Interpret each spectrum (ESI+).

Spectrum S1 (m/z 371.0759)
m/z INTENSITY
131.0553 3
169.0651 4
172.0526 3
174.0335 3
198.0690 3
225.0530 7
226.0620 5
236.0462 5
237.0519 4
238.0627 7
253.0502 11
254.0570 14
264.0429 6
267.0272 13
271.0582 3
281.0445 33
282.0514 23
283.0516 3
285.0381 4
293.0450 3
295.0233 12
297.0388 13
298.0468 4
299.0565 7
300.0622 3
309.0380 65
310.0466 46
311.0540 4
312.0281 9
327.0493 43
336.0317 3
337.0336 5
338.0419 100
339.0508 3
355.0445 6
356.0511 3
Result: C19H15O8+; most likely C19H14O8 as [M+H]+. No structure assigned. Eluted at 5.9 min.
Peaks: 225.0530 C14H9O3+ | 253.0502 C15H9O4+ | 254.0570 C15H10O4+• | 281.0445 C16H9O5+ loss of C3H6O3 | 282.0514 C16H10O5+• | 297.0388 C16H9O6+ loss of C3H6O2 | 309.0380 C17H9O6+ loss of C2H6O2 | 310.0466 C17H10O6+• | 327.0493 C17H11O7+ loss of C2H4O | 338.0419 C18H10O7+• | 355.0445 C18H11O8+ loss of CH4

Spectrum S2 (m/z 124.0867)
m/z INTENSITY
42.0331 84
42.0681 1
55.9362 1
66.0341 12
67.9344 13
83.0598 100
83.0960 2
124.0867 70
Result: Ion formula C6H10N3+; adduct and structure open. Eluted at 5.3 min.
Peaks: 42.0331 C2H4N+ loss of C4H6N2 | 66.0341 C4H4N+ loss of C2H6N2 | 83.0598 C4H7N2+ loss of C2H3N | 124.0867 precursor

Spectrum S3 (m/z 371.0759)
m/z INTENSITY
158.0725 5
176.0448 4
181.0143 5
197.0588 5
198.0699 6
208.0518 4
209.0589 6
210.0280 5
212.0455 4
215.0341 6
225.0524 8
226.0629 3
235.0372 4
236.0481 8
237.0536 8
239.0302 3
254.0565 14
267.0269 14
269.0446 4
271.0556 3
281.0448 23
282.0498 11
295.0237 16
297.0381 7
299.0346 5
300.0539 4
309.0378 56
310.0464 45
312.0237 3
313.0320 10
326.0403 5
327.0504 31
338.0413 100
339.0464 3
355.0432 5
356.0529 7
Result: C19H15O8+; most likely C19H14O8 as [M+H]+. No structure assigned. Eluted at 6.0 min.
Peaks: 197.0588 C13H9O2+ | 209.0589 C14H9O2+ | 215.0341 C12H7O4+ | 237.0536 C15H9O3+ | 254.0565 C15H10O4+• | 281.0448 C16H9O5+ loss of C3H6O3 | 297.0381 C16H9O6+ loss of C3H6O2 | 309.0378 C17H9O6+ loss of C2H6O2 | 310.0464 C17H10O6+• | 313.0320 C16H9O7+ loss of C3H6O | 327.0504 C17H11O7+ loss of C2H4O | 338.0413 C18H10O7+• | 355.0432 C18H11O8+ loss of CH4

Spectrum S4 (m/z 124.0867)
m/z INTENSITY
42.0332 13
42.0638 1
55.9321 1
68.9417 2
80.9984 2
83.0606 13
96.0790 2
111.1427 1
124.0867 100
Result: Ion formula C6H10N3+; adduct and structure open. Class: Organonitrogen compounds. Eluted at 5.7 min.
Peaks: 42.0332 C2H4N+ loss of C4H6N2 | 83.0606 C4H7N2+ loss of C2H3N | 124.0867 precursor

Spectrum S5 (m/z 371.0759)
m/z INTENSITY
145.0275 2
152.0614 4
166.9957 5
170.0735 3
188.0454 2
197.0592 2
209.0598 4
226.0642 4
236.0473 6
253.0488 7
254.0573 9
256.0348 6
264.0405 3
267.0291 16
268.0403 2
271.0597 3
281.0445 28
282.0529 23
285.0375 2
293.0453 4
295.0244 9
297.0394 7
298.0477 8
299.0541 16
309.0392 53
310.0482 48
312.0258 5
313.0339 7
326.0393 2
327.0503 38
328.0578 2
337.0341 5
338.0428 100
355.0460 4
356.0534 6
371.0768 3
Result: C19H15O8+; most likely C19H14O8 as [M+H]+. No structure assigned. Eluted at 5.9 min.
Peaks: 209.0598 C14H9O2+ | 253.0488 C15H9O4+ | 281.0445 C16H9O5+ loss of C3H6O3 | 282.0529 C16H10O5+• | 297.0394 C16H9O6+ loss of C3H6O2 | 299.0541 C16H11O6+ loss of C3H4O2 | 309.0392 C17H9O6+ loss of C2H6O2 | 313.0339 C16H9O7+ loss of C3H6O | 327.0503 C17H11O7+ loss of C2H4O | 338.0428 C18H10O7+• | 371.0768 precursor

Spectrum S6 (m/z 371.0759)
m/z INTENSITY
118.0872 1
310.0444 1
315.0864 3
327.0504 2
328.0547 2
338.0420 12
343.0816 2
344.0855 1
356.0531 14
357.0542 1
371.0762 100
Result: C19H15O8+; most likely C19H14O8 as [M+H]+. No structure assigned. Eluted at 5.9 min.
Peaks: 315.0864 C17H15O6+ loss of C2O2 | 327.0504 C17H11O7+ loss of C2H4O | 338.0420 C18H10O7+• | 343.0816 C18H15O7+ loss of CO | 356.0531 C18H12O8+• | 371.0762 precursor

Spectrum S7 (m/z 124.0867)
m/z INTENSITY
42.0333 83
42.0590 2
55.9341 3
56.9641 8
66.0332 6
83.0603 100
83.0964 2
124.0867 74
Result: Ion formula C6H10N3+; adduct and structure open. Eluted at 5.5 min.
Peaks: 42.0333 C2H4N+ loss of C4H6N2 | 66.0332 C4H4N+ loss of C2H6N2 | 83.0603 C4H7N2+ loss of C2H3N | 124.0867 precursor

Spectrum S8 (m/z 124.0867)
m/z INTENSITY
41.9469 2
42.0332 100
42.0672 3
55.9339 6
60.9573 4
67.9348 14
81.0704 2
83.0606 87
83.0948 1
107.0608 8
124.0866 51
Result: Ion formula C6H10N3+; adduct and structure open. Eluted at 5.6 min.
Peaks: 42.0332 C2H4N+ loss of C4H6N2 | 83.0606 C4H7N2+ loss of C2H3N | 107.0608 C6H7N2+ loss of NH3 | 124.0866 precursor

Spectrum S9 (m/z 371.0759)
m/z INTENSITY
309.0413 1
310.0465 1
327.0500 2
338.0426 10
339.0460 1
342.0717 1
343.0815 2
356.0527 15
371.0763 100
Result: C19H15O8+; most likely C19H14O8 as [M+H]+. No structure assigned. Eluted at 5.9 min.
Peaks: 327.0500 C17H11O7+ loss of C2H4O | 338.0426 C18H10O7+• | 343.0815 C18H15O7+ loss of CO | 356.0527 C18H12O8+• | 371.0763 precursor

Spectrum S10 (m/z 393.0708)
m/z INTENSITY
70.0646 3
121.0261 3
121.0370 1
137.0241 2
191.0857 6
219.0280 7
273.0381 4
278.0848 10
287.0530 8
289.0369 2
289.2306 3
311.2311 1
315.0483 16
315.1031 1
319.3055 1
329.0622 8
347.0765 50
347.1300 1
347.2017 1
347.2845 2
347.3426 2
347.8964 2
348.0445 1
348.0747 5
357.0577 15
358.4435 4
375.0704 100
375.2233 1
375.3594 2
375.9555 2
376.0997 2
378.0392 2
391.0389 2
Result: Unknown. Eluted at 6.0 min.

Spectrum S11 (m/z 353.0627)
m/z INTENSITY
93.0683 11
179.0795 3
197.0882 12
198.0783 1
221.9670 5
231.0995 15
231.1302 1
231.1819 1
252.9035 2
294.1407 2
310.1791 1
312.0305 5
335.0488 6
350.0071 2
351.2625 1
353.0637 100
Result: Not annotated. Eluted at 5.7 min.

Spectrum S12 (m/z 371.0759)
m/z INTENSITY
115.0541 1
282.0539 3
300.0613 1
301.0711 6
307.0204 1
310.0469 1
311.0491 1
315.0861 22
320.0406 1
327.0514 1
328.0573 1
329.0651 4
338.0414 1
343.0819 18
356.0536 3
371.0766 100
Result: C19H15O8+; most likely C19H14O8 as [M+H]+. No structure assigned. Eluted at 5.7 min.
Possible structures for C19H14O8 [M+H]+ (probability): 13% COc1ccc(O)c2c(=O)c3c(OC)cc4c(c3oc12)C1(O)C=COC1O4 (in silico) | 4% COc1cc(O)c2c(=O)c3c(OC)cc4c(c3oc2c1)C1(O)C=COC1O4 (in silico) | 3% Stemonone, COc1cc(O)c2c(=O)c3c(oc2c1)c(=O)oc1cc(OC)c(OC)cc13 | 80% not listed
Peaks: 115.0541 C9H7+ | 301.0711 C16H13O6+ loss of C3H2O2 | 315.0861 C17H15O6+ loss of C2O2 | 329.0651 C17H13O7+ loss of C2H2O | 343.0819 C18H15O7+ loss of CO | 356.0536 C18H12O8+• | 371.0766 precursor

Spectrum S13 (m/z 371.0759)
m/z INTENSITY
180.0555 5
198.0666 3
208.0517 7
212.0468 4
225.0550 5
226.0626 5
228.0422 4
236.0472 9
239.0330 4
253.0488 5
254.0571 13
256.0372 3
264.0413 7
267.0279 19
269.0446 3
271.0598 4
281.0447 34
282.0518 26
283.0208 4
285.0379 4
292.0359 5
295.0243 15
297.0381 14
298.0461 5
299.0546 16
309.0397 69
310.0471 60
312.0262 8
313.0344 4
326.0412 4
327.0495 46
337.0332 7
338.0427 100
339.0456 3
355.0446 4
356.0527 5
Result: C19H15O8+; most likely C19H14O8 as [M+H]+. No structure assigned. Eluted at 5.9 min.
Peaks: 225.0550 C14H9O3+ | 253.0488 C15H9O4+ | 254.0571 C15H10O4+• | 281.0447 C16H9O5+ loss of C3H6O3 | 282.0518 C16H10O5+• | 285.0379 C15H9O6+ loss of C4H6O2 | 297.0381 C16H9O6+ loss of C3H6O2 | 299.0546 C16H11O6+ loss of C3H4O2 | 309.0397 C17H9O6+ loss of C2H6O2 | 310.0471 C17H10O6+• | 327.0495 C17H11O7+ loss of C2H4O | 338.0427 C18H10O7+•

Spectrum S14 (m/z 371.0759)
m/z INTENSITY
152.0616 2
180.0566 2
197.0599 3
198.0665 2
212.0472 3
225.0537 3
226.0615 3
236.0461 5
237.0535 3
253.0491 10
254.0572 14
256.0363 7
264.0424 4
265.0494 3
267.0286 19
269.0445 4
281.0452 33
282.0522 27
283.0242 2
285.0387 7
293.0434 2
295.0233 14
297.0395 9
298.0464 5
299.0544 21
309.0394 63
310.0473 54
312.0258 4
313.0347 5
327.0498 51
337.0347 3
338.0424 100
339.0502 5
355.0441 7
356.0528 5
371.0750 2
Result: C19H15O8+; most likely C19H14O8 as [M+H]+. No structure assigned. Eluted at 5.9 min.
Peaks: 253.0491 C15H9O4+ | 254.0572 C15H10O4+• | 269.0445 C15H9O5+ | 281.0452 C16H9O5+ loss of C3H6O3 | 282.0522 C16H10O5+• | 285.0387 C15H9O6+ loss of C4H6O2 | 297.0395 C16H9O6+ loss of C3H6O2 | 299.0544 C16H11O6+ loss of C3H4O2 | 309.0394 C17H9O6+ loss of C2H6O2 | 310.0473 C17H10O6+• | 313.0347 C16H9O7+ loss of C3H6O | 327.0498 C17H11O7+ loss of C2H4O | 338.0424 C18H10O7+• | 339.0502 C18H11O7+ loss of CH4O | 355.0441 C18H11O8+ loss of CH4 | 371.0750 precursor

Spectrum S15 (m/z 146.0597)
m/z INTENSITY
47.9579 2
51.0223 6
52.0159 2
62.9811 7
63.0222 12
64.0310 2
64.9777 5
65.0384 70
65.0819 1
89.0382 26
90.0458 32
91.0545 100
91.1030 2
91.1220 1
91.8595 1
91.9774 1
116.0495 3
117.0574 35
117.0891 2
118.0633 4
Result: Ion formula C9H8NO+; adduct and structure open. Class: Indoles and derivatives. Eluted at 5.3 min.
Peaks: 51.0223 C4H3+ loss of C5H5NO | 63.0222 C5H3+ loss of C4H5NO | 65.0384 C5H5+ loss of C4H3NO | 89.0382 C7H5+ loss of C2H3NO | 90.0458 C7H6+• | 91.0545 C7H7+ loss of C2HNO | 117.0574 C8H7N+•

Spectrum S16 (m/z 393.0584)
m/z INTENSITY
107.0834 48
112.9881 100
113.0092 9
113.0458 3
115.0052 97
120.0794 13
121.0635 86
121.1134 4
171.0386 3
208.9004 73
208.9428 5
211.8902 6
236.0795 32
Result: Unknown. Eluted at 5.9 min.

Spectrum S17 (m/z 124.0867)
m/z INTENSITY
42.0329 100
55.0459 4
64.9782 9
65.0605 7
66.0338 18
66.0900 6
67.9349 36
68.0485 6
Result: C6H10N3+; most likely C6H9N3 as [M+H]+. No structure assigned. Eluted at 5.6 min.
Possible structures for C6H9N3 [M+H]+ (probability): 18% 2,4,6-trimethyl-1,3,5-triazine, Cc1nc(C)nc(C)n1 | 5% 2-amino-4,6-dimethylpyrimidine, Cc1cc(C)nc(N)n1 | 4% Cyanomethine, Cc1cc(N)nc(C)n1 | 73% not listed
Peaks: 42.0329 C2H4N+ loss of C4H6N2 | 66.0338 C4H4N+ loss of C2H6N2 | 68.0485 C4H6N+ loss of C2H4N2

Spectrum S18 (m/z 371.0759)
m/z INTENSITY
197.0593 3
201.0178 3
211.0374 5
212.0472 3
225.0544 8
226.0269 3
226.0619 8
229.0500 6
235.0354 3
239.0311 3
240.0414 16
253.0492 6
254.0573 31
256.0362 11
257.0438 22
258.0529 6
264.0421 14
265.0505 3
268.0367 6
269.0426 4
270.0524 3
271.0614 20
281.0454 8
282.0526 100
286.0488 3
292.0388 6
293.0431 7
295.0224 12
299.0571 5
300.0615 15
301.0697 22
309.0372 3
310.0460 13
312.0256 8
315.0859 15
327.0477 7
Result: C19H15O8+; most likely C19H14O8 as [M+H]+. No structure assigned. Eluted at 5.7 min.
Peaks: 211.0374 C13H7O3+ | 225.0544 C14H9O3+ | 229.0500 C13H9O4+ | 240.0414 C14H8O4+• | 253.0492 C15H9O4+ | 254.0573 C15H10O4+• | 256.0362 C14H8O5+• | 257.0438 C14H9O5+ | 282.0526 C16H10O5+• | 293.0431 C17H9O5+ loss of C2H6O3 | 300.0615 C16H12O6+• | 301.0697 C16H13O6+ loss of C3H2O2 | 310.0460 C17H10O6+• | 315.0859 C17H15O6+ loss of C2O2 | 327.0477 C17H11O7+ loss of C2H4O

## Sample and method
Species: Aspergillus section Flavi
Instrument: Agilent Quadrupole Time-of-Flight LC/MS
Sample metadata: extract: isopropanol:ethyl acetate (1:3) with 1% formic acid; medium: Czapek yeast agar (CYA); time: 7 days; material: agar culture plugs
Study: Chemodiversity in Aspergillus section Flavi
